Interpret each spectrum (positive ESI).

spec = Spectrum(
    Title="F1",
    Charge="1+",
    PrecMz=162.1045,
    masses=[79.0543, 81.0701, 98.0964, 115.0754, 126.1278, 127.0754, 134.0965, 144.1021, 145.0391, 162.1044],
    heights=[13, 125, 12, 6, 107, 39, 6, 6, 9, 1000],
    assignment=["", "C6H9+ (loss of C2H8ClN)", "C6H12N+ (loss of C2H5Cl)", "", "C8H16N+ (loss of HCl)", "", "", "", "", "C8H17ClN+ (precursor)"]
)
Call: Likely formula C8H16ClN ([M+H]+, ion C8H17ClN+). Confidence 0.93. RT 1.9 min.
Candidates for C8H16ClN [M+H]+, with the chance of each: 2-chloro-N-ethylcyclohexan-1-amine, CCNC1CCCCC1Cl, p=0.14; 2-chloro-N,N-dimethylcyclohexan-1-amine, CN(C)C1CCCCC1Cl, p=0.03; something else, p=0.83

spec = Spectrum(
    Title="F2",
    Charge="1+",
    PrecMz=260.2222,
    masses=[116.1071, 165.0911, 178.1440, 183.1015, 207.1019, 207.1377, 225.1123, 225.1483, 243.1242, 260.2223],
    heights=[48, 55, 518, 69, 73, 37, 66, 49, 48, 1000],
    assignment=["C6H14NO+ (loss of C8H16O2)", "", "C8H20NO3+ (loss of C6H10)", "", "", "", "", "", "", "C14H30NO3+ (precursor)"]
)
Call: Likely formula C14H29NO3 ([M+H]+, ion C14H30NO3+). Confidence 0.94. RT 2.8 min.

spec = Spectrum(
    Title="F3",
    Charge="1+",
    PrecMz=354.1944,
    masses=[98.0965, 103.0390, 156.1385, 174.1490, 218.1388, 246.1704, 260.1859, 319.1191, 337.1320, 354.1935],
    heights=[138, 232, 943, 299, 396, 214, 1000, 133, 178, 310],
    assignment=["C6H12N+", "C4H7O3+", "C9H18NO+ (loss of C6H14O5S)", "C9H20NO2+ (loss of C6H12O4S)", "C10H20NO4+ (loss of C5H12O2S)", "C12H24NO4+ (loss of C3H8O2S)", "C13H26NO4+ (loss of C2H6O2S)", "", "", "C15H32NO6S+ (precursor)"]
)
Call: Precursor ion composition C15H32NO6S+; no structure assigned. RT 3.5 min.

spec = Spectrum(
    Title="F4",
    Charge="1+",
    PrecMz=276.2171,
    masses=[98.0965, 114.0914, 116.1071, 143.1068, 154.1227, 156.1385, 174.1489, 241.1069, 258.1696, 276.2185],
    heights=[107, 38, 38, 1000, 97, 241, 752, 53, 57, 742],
    assignment=["C6H12N+ (loss of C8H18O4)", "", "", "C8H15O2+ (loss of C6H15NO2)", "", "C9H18NO+ (loss of C5H12O3)", "C9H20NO2+ (loss of C5H10O2)", "", "", "C14H30NO4+ (precursor)"]
)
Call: Best ion formula, uncertain: C14H30NO4+. Confidence 0.75. RT 3.7 min.

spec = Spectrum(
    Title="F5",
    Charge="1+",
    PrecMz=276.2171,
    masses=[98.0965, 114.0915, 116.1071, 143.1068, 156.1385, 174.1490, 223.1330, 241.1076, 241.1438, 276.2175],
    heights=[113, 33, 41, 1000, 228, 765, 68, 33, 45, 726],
    assignment=["C6H12N+ (loss of C8H18O4)", "", "C6H14NO+ (loss of C8H16O3)", "C8H15O2+ (loss of C6H15NO2)", "C9H18NO+ (loss of C5H12O3)", "C9H20NO2+ (loss of C5H10O2)", "", "", "", "C14H30NO4+ (precursor)"]
)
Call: Best ion formula, uncertain: C14H30NO4+. Confidence 0.75. RT 4.1 min.

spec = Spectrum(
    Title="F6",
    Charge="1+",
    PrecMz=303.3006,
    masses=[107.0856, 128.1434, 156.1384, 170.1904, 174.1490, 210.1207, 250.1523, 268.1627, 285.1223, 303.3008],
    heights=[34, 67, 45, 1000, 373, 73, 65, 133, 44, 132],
    assignment=["", "C8H18N+ (loss of C9H21NO2)", "C9H18NO+ (loss of C8H21NO)", "C11H24N+ (loss of C6H15NO2)", "C9H20NO2+ (loss of C8H19N)", "", "", "", "", "C17H39N2O2+ (precursor)"]
)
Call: Likely formula C17H38N2O2 ([M+H]+, ion C17H39N2O2+). Likely class: Organonitrogen compounds. Confidence 0.92. RT 5.3 min.
Candidates for C17H38N2O2 [M+H]+, with the chance of each: CCCCN(CCCC)CC(C)N(CC(C)O)CC(C)O, p=0.11; CCCCN(CCCC)C(C)CN(CC(C)O)CC(C)O, p=0.03; CCCCN(CCCC)C(CC)N(CC(C)O)CC(C)O (in silico), p=0.03; CCCCN(CCCC)CCCN(CC(C)O)CC(C)O, p=0.03; something else, p=0.80

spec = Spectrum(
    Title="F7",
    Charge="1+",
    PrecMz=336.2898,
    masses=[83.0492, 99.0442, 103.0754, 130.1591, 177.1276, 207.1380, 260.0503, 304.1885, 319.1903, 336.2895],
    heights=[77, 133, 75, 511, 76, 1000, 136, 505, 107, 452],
    assignment=["C5H7O+", "C5H7O2+", "C5H11O2+", "C8H20N+", "C12H17O+ (loss of C9H21NO)", "C13H19O2+ (loss of C8H19N)", "", "", "", "C21H38NO2+ (precursor)"]
)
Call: Ion formula C21H38NO2+; adduct and structure open. Confidence 0.99. RT 8.7 min.

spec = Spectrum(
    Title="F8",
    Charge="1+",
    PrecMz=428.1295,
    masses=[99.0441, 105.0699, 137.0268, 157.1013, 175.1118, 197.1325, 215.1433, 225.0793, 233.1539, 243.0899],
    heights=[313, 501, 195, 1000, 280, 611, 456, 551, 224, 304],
    assignment=["C5H7O2+", "C8H9+", "C4H9O3S+", "C12H13+", "C12H15O+", "C15H17+", "C15H19O+", "C8H17O5S+", "", "C8H19O6S+ (loss of C10H4FN3)"]
)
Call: C18H23FN3O6S+ fits the precursor and fragments; [M+H]+ of C18H22FN3O6S. Structure not assigned. RT 9.9 min.

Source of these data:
Source given for the study: environmental samples
Mass spectrometer: Q Exactive
Study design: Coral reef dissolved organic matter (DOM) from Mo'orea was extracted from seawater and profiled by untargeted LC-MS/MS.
Method: Q Exactive LC-MS/MS, PPL extract
Setting: coral reef, Mo'orea
Material: seawater DOM (PPL extract)
Dataset: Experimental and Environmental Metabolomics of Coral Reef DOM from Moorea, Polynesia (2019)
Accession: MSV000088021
